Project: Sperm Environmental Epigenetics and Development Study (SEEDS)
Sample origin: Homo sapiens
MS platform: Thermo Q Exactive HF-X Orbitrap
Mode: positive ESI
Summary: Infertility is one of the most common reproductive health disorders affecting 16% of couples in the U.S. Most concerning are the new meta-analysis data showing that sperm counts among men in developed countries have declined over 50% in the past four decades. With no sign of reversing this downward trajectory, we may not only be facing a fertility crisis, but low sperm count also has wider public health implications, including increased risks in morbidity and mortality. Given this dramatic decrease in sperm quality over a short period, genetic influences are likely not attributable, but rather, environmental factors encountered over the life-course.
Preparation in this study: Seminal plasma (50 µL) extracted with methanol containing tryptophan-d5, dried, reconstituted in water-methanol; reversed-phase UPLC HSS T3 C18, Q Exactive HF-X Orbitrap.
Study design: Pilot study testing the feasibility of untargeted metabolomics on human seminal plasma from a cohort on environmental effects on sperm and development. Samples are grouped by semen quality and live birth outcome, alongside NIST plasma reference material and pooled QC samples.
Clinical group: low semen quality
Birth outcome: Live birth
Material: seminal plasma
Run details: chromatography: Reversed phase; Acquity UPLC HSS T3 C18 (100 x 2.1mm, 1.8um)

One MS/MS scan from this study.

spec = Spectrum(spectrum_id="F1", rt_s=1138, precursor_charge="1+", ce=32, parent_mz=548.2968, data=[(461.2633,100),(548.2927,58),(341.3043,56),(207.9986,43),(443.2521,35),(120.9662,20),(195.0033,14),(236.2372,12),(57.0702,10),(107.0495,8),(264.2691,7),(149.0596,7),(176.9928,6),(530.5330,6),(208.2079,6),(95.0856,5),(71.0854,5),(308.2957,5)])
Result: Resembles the [M+Na]+ spectrum of LPE 18:0 (m/z 504.3061); the precursor differs by +CO2. Likely C24H48NO9P, observed as [M+Na]+. Reads as a carboxyl group added. The scaffold is a hypothesis.
Fragment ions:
  548.2927 = C24H48NNaO9P+ (precursor)
  461.2633 = C21H43NaO7P+ (loss of C3H5NO2)
  341.3043 = C21H41O3+
  207.9986 = C3H8NNaO6P+
  195.0033 = C3H9NaO6P+
  176.9928 = C3H7NaO5P+
  95.0856 = C7H11+
